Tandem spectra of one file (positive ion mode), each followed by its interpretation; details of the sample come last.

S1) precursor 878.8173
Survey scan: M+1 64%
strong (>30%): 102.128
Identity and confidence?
Ion formula C55H108NO6+; adduct and structure open. Confidence 0.94. Eluted at 683 s. Energy setting: 23.

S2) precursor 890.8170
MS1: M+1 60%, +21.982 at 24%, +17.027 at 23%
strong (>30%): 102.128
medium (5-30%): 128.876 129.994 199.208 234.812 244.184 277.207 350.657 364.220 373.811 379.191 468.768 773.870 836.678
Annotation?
Ion formula C56H108NO6+; adduct and structure open. Confidence 0.92. Eluted at 685 s. Energy setting: 23.

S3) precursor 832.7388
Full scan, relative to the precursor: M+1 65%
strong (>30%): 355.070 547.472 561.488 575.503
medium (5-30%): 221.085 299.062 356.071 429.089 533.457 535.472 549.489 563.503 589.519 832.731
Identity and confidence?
Level 3: TG 49:3 | C52H94O6 | [M+NH4]+. Only the total of carbons and double bonds is known. Eluted at 691 s. Energy setting: 23.
Fragment ions: m/z 533.457 C34H61O4+; m/z 535.472 C34H63O4+; m/z 547.472 C35H63O4+; m/z 549.489 C35H65O4+; m/z 561.488 C36H65O4+; m/z 563.503 C36H67O4+; m/z 575.503 C37H67O4+; m/z 589.519 C38H69O4+; m/z 832.731 C52H98NO6+ precursor

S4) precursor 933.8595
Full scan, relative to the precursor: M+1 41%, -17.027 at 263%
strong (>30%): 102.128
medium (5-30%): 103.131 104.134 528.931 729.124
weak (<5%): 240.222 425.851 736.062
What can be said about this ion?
Ion formula C58H113N2O6+; adduct and structure open. Another ion of the same compound would help confirm this. Confidence 0.91. Eluted at 698 s. Energy setting: 23.
Fragment ions: m/z 102.128 C6H16N+

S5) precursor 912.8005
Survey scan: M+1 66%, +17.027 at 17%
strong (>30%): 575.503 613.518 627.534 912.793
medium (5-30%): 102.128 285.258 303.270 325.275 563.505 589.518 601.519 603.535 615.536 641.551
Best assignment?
[M+NH4]+ of TG 55:5, C58H102O6 (rule-based lipid annotation). Sum composition; the individual chains are not resolved. Eluted at 728 s. Energy setting: 23.
Fragment ions: m/z 102.128 C6H16N+; m/z 285.258 C21H33+; m/z 563.505 C36H67O4+; m/z 575.503 C37H67O4+; m/z 589.518 C38H69O4+; m/z 601.519 C39H69O4+; m/z 603.535 C39H71O4+; m/z 613.518 C40H69O4+; m/z 615.536 C40H71O4+; m/z 627.534 C41H71O4+; m/z 641.551 C42H73O4+; m/z 912.793 C58H106NO6+ precursor

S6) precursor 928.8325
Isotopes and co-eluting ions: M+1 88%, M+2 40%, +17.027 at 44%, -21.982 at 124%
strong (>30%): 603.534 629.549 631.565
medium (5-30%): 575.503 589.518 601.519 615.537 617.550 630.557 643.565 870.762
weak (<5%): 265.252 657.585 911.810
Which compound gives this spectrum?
Ion C59H110NO6+, likely [M+NH4]+ of C59H106O6; structure open. Class: Glycerolipids. Confidence 0.91. Eluted at 752 s. Energy setting: 23.
Fragment ions: m/z 575.503 C37H67O4+; m/z 589.518 C38H69O4+; m/z 601.519 C39H69O4+; m/z 603.534 C39H71O4+; m/z 617.550 C40H73O4+; m/z 629.549 C41H73O4+; m/z 631.565 C41H75O4+; m/z 643.565 C42H75O4+

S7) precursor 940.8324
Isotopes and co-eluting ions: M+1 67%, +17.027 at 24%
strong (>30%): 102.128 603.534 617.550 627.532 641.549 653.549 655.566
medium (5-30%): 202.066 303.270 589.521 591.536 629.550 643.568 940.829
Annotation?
Ion formula C60H110NO6+; adduct and structure open. Class: Glycerolipids. Confidence 0.99. Eluted at 754 s. Energy setting: 23.
Fragment ions: m/z 202.066 C15H8N+; m/z 591.536 C38H71O4+; m/z 603.534 C39H71O4+; m/z 617.550 C40H73O4+; m/z 629.550 C41H73O4+; m/z 641.549 C42H73O4+; m/z 653.549 C43H73O4+; m/z 655.566 C43H75O4+; m/z 940.829 C60H110NO6+ precursor

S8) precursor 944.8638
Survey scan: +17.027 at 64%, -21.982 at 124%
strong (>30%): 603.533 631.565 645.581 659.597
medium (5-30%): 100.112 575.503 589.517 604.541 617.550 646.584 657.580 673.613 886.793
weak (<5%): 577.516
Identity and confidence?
Ion C60H114NO6+, likely [M+NH4]+ of C60H110O6; structure open. Class: Glycerolipids. Confidence 0.98. Eluted at 780 s. Energy setting: 23.
Fragment ions: m/z 575.503 C37H67O4+; m/z 589.517 C38H69O4+; m/z 603.533 C39H71O4+; m/z 617.550 C40H73O4+; m/z 631.565 C41H75O4+; m/z 645.581 C42H77O4+; m/z 657.580 C43H77O4+; m/z 659.597 C43H79O4+; m/z 673.613 C44H81O4+

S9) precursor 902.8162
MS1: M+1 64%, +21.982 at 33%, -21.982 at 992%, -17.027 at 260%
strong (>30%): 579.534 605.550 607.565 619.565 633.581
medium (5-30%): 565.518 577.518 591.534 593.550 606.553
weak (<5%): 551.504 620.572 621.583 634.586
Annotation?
Ion formula probably C57H108NO6+. Eluted at 783 s. Energy setting: 23.
Fragment ions: m/z 551.504 C35H67O4+; m/z 565.518 C36H69O4+; m/z 577.518 C37H69O4+; m/z 579.534 C37H71O4+; m/z 591.534 C38H71O4+; m/z 593.550 C38H73O4+; m/z 605.550 C39H73O4+; m/z 607.565 C39H75O4+; m/z 619.565 C40H75O4+; m/z 621.583 C40H77O4+; m/z 633.581 C41H77O4+

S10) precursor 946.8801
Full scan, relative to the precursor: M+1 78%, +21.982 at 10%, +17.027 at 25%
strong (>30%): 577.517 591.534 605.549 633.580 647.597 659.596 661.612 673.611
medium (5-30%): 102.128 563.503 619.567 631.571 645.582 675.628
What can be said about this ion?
Ion formula C60H116NO6+; adduct and structure open. Class: Glycerolipids. Confidence 1.00. Eluted at 799 s. Energy setting: 23.
Fragment ions: m/z 563.503 C36H67O4+; m/z 577.517 C37H69O4+; m/z 591.534 C38H71O4+; m/z 605.549 C39H73O4+; m/z 619.567 C40H75O4+; m/z 633.580 C41H77O4+; m/z 645.582 C42H77O4+; m/z 647.597 C42H79O4+; m/z 659.596 C43H79O4+; m/z 661.612 C43H81O4+; m/z 673.611 C44H81O4+; m/z 675.628 C44H83O4+

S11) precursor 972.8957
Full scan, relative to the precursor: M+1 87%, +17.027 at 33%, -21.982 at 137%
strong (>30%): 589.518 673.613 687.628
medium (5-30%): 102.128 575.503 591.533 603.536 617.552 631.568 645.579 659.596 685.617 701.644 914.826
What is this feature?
Ion formula probably C62H118NO6+. Eluted at 804 s. Energy setting: 23.
Fragment ions: m/z 575.503 C37H67O4+; m/z 589.518 C38H69O4+; m/z 591.533 C38H71O4+; m/z 659.596 C43H79O4+; m/z 673.613 C44H81O4+; m/z 687.628 C45H83O4+; m/z 701.644 C46H85O4+

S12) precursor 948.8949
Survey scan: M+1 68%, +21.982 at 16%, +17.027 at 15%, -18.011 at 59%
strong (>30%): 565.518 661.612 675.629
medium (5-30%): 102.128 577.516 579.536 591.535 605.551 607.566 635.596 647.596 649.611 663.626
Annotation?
Ion formula C60H118NO6+; adduct and structure open. Class: Glycerolipids. Confidence 0.99. Eluted at 819 s. Energy setting: 23.
Fragment ions: m/z 565.518 C36H69O4+; m/z 579.536 C37H71O4+; m/z 591.535 C38H71O4+; m/z 605.551 C39H73O4+; m/z 607.566 C39H75O4+; m/z 635.596 C41H79O4+; m/z 647.596 C42H79O4+; m/z 661.612 C43H81O4+; m/z 663.626 C43H83O4+; m/z 675.629 C44H83O4+

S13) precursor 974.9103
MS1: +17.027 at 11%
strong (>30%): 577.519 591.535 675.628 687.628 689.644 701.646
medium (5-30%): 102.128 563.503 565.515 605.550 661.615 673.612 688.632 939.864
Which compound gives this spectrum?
Ion formula C62H120NO6+; adduct and structure open. Class: Glycerolipids. Confidence 1.00. Eluted at 823 s. Energy setting: 23.
Fragment ions: m/z 563.503 C36H67O4+; m/z 577.519 C37H69O4+; m/z 591.535 C38H71O4+; m/z 605.550 C39H73O4+; m/z 673.612 C44H81O4+; m/z 675.628 C44H83O4+; m/z 687.628 C45H83O4+; m/z 689.644 C45H85O4+

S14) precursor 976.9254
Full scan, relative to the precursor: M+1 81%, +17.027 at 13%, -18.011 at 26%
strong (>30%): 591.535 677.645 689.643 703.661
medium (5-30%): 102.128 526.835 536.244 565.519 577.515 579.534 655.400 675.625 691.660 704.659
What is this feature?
Ion formula C62H122NO6+; adduct and structure open. Confidence 0.99. Eluted at 842 s. Energy setting: 23.
Fragment ions: m/z 565.519 C36H69O4+; m/z 579.534 C37H71O4+; m/z 591.535 C38H71O4+; m/z 677.645 C44H85O4+; m/z 689.643 C45H85O4+; m/z 691.660 C45H87O4+; m/z 703.661 C46H87O4+

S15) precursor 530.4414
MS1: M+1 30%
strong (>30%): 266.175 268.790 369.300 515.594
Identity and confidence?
Ion formula C30H60NO6+; adduct and structure open. Confidence 0.93. Eluted at 988 s. Energy setting: 23.
Fragment ions: m/z 266.175 C15H24NO3+; m/z 369.300 C22H41O4+ (loss of C8H19NO2)

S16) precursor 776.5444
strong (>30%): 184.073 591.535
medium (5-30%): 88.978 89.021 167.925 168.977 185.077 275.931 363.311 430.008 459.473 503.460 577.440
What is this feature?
Ion C41H79NO10P+, likely [M+H]+ of C41H78NO10P; structure open. Class: Glycerophospholipids. Confidence 0.93. Eluted at 1345 s. Energy setting: 23.
Fragment ions: m/z 184.073 C5H15NO4P+; m/z 363.311 C20H43O5+; m/z 591.535 C38H71O4+ (loss of C3H8NO6P)

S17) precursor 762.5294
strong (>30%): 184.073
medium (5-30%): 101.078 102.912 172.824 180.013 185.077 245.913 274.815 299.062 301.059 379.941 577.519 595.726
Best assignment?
Ion C40H77NO10P+, likely [M+H]+ of C40H76NO10P; structure open. Class: Glycerophospholipids. Confidence 0.93. Eluted at 1354 s. Energy setting: 23.
Fragment ions: m/z 184.073 C5H15NO4P+; m/z 577.519 C37H69O4+ (loss of C3H8NO6P)

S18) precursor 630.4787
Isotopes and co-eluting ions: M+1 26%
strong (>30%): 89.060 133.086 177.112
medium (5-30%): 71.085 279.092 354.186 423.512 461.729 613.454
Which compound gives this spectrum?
Ion C31H68NO11+, likely [M+NH4]+ of C31H64O11; structure open. Confidence 0.91. Eluted at 1600 s. Energy setting: 23.
Fragment ions: m/z 71.085 C5H11+; m/z 89.060 C4H9O2+; m/z 133.086 C6H13O3+; m/z 177.112 C8H17O4+; m/z 613.454 C31H65O11+ (loss of NH3)
Candidates for C31H64O11 [M+NH4]+, with the chance of each: CCCCCCCCCCCOCCOCCOCCOCCOCCOCCOCCOCCOCCOCCO 0.51; other 0.49

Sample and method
Species: Homo sapiens
Mass spectrometer: Thermo Orbitrap Exploris 240
Preparation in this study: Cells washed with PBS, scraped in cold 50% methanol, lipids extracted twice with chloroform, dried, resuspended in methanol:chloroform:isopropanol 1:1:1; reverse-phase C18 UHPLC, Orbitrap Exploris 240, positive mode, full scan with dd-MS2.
This injection: time: 72 hours post infection; strain: HFF-hTERT fibroblasts; treatment: HCMV infection (TB40/E-GFP); material: cultured fibroblast cells
Dataset: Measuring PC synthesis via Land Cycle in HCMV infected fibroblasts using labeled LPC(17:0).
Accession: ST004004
